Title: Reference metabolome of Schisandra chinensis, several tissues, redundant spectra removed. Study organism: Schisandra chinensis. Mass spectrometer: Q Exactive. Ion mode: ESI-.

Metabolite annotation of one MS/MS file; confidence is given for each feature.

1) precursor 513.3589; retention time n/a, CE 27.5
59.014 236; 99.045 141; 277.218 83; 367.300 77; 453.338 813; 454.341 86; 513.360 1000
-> Ion formula C32H49O5-; adduct and structure open. Likely class: Prenol lipids. Estimated probability 1.00.

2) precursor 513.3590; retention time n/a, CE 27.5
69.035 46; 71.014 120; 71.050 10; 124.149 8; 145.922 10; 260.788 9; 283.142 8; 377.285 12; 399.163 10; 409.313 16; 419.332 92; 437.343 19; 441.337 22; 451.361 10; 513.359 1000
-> Likely formula C32H50O5 ([M-H]-, ion C32H49O5-). Estimated probability 0.99.

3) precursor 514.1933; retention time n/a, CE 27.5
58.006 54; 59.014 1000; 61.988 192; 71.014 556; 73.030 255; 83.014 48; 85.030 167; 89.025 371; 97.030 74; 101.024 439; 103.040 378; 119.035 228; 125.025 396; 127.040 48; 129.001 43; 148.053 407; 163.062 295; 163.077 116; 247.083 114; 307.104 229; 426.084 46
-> Ion formula C23H32NO12-; adduct and structure open. Estimated probability 0.99.

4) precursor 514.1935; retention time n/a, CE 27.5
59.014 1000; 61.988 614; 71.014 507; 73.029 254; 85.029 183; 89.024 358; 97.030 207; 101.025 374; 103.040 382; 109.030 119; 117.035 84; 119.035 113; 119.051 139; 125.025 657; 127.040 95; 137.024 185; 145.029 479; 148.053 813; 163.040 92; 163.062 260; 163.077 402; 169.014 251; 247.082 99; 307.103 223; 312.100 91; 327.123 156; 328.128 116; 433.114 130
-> Ion formula C23H32NO12-; adduct and structure open. Estimated probability 0.99.

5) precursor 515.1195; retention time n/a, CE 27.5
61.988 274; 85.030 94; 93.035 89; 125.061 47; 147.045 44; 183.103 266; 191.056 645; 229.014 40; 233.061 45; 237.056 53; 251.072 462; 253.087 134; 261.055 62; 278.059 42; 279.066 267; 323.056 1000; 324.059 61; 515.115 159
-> Ion formula C25H23O12-; adduct and structure open. Estimated probability 0.99.

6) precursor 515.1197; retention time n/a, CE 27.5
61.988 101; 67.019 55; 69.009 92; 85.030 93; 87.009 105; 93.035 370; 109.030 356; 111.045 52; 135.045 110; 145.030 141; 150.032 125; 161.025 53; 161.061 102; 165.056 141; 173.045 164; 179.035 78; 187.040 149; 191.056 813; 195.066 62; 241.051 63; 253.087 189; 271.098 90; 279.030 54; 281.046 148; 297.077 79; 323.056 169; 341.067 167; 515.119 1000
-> Peaks explained: 191.056 C7H11O6-, 93.035 C6H5O-. Ion formula C25H23O12-; adduct and structure open. Estimated probability 1.00.

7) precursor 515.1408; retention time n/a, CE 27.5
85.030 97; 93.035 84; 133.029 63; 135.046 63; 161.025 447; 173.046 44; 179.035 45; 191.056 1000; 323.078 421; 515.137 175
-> Fragments: 191.056 C7H11O6-, 161.025 C9H5O3-. Ion formula C22H27O14-; adduct and structure open. Estimated probability 1.00.

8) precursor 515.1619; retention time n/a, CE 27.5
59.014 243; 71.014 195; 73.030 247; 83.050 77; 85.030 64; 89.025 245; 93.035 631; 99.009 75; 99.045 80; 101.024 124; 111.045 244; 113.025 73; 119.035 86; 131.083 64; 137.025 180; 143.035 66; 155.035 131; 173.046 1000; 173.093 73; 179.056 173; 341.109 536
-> Assigned ions: 341.109 C12H21O11-, 173.046 C7H9O5-, 93.035 C6H5O-, 73.030 C3H5O2-. Ion formula C19H31O16-; adduct and structure open. Estimated probability 0.96.

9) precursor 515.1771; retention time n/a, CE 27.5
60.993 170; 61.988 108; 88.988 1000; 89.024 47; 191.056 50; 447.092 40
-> Ion formula C23H31O13-; adduct and structure open. Estimated probability 0.98.

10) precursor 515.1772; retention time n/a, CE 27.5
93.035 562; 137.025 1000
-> Main product ions: 137.025 C7H5O3-, 93.035 C6H5O-. Likely formula C23H32O13 ([M-H]-, ion C23H31O13-). Estimated probability 0.97.

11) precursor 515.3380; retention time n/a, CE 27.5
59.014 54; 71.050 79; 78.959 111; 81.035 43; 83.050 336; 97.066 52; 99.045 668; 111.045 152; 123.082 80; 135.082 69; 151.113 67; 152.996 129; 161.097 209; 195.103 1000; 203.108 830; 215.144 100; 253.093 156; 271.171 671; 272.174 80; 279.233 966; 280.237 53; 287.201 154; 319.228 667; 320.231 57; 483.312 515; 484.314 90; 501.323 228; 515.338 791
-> Likely formula C31H48O6 ([M-H]-, ion C31H47O6-). Estimated probability 0.96.

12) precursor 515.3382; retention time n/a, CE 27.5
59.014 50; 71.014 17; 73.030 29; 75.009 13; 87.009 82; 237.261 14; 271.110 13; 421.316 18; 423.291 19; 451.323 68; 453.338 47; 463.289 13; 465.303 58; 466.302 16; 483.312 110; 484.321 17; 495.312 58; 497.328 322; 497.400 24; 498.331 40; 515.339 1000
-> Likely formula C31H48O6 ([M-H]-, ion C31H47O6-). Estimated probability 0.97.
Chance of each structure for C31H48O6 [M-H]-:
- CCOC(=O)C12CCC3=C(CCC4C3(C)CCC3C4(C)CC(O)C(O)C3(C)C(=O)O)C1CC(C)(C)CC2 0.06
- CC1CCC2(C(=O)O)CCC3(C)C(=CCC4C5(C)C(C)C(=O)C(O)C(C)(C)C5CC(O)C43C)C2C1(C)O 0.05
- Acanthosessiligenin II, C=C(C)C1CCC2(C(=O)O)CCC3(C)C(CC(O)C4C5(C)C(CC(=O)OC)OC(C)(C)C5CCC43C)C12 0.05
- something else 0.84

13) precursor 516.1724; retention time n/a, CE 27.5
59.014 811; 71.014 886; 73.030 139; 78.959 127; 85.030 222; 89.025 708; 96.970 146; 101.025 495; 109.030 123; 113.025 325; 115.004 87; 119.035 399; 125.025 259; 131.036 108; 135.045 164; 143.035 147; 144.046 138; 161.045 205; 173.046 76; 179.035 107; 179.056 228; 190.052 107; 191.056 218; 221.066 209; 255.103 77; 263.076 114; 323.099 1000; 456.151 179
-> Level 3: C20H27NO11 | [M+CH3COO]- | amygdalin or isomer | N#CC(OC1OC(COC2OC(CO)C(O)C(O)C2O)C(O)C(O)C1O)c1ccccc1. Belongs to Organic oxygen compounds / Organooxygen compounds.

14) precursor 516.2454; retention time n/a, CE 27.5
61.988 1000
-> Best ion formula, uncertain: C24H38NO11-. Estimated probability 0.65.

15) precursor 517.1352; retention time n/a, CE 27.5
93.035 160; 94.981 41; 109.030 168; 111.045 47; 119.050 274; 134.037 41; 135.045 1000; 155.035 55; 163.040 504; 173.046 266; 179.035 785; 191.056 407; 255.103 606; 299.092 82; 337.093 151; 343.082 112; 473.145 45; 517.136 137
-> Assigned ions: 255.103 C16H15O3-, 179.035 C9H7O4-, 163.040 C9H7O3-, 135.045 C8H7O2-. Likely formula C25H26O12 ([M-H]-, ion C25H25O12-). Likely class: Organooxygen compounds. Estimated probability 0.99.
Chance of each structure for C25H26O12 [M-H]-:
- O=C(C=Cc1ccc(O)c(O)c1)OC1CC(O)(C(=O)O)CC(O)C1OC(=O)C=CC1=CC(O)C(O)C=C1 0.11
- O=C(O)C1C(c2ccc(O)cc2)C(C(=O)OC2CC(O)(C(=O)O)CC(O)C2O)C1c1ccc(O)c(O)c1 (in silico) 0.08
- something else 0.81

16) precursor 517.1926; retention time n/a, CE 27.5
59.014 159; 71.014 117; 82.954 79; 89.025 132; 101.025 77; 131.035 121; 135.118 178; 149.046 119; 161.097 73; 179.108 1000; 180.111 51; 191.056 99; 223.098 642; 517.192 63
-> Fragments: 223.098 C12H15O4-, 179.108 C11H15O2-, 135.118 C10H15-, 131.035 C5H7O4-, 89.025 C3H5O3-, 59.014 C2H3O2-. Ion formula C23H33O13-; adduct and structure open. Estimated probability 1.00.

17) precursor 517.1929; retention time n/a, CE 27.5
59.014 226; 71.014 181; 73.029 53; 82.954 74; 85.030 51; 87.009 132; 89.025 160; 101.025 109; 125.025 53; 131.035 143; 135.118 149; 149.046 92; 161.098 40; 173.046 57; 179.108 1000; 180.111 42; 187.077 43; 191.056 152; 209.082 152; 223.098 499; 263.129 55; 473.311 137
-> Fragments: 223.098 C12H15O4-, 191.056 C7H11O6-, 179.108 C11H15O2-, 89.025 C3H5O3-, 71.014 C3H3O2-, 59.014 C2H3O2-. Ion formula C23H33O13-; adduct and structure open. Estimated probability 1.00.

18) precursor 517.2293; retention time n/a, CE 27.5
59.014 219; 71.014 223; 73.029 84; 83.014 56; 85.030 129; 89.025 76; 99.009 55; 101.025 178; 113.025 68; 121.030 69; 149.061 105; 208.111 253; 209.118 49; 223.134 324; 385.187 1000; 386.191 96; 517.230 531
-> Peaks explained: 385.187 C19H29O8-, 223.134 C13H19O3-, 101.025 C4H5O3-, 85.030 C4H5O2-, 71.014 C3H3O2-, 59.014 C2H3O2-. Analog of 4-(4-Hydroxyphenyl)-2-butanyl 6-O-[(4xi)-alpha-L-threo-pentofuranosyl]-beta-D-glucopyranoside (CC(CCc1ccc(O)cc1)OC1OC(COC2OC(CO)C(O)C2O)C(O)C(O)C1O); mass difference +58.0419, +C3H6O. Likely C24H38O12, observed as [M-H]-. The link is tentative.

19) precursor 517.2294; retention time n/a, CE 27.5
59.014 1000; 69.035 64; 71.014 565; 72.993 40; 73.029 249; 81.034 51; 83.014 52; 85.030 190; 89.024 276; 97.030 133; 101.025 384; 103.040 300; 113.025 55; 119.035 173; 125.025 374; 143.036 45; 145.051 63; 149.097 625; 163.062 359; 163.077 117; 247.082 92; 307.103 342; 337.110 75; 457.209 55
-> Assigned ions: 149.097 C10H13O-, 71.014 C3H3O2-, 59.014 C2H3O2-. Ion formula C24H37O12-; adduct and structure open. Estimated probability 1.00.

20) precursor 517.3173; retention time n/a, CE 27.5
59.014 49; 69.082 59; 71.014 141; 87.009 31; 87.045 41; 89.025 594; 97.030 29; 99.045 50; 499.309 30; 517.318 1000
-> Peaks explained: 99.045 C5H7O2-, 89.025 C3H5O3-, 71.014 C3H3O2-, 59.014 C2H3O2-. Likely formula C30H46O7 ([M-H]-, ion C30H45O7-). Estimated probability 0.80.

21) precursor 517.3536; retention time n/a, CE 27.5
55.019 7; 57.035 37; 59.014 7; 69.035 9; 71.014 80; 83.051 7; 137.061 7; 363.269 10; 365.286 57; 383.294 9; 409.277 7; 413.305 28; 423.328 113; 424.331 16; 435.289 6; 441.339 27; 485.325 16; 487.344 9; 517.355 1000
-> Likely formula C31H50O6 ([M-H]-, ion C31H49O6-). Estimated probability 1.00.
Chance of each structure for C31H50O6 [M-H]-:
- C=C(CO)C1CCC2(C(=O)O)CCC3(C)C(CCC4C(C)(CCC(=O)OC)C(C(C)(C)O)CCC43C)C12 0.20
- something else 0.80

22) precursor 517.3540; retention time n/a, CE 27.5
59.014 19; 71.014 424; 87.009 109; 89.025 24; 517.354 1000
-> Ion formula C31H49O6-; adduct and structure open. Estimated probability 0.94.
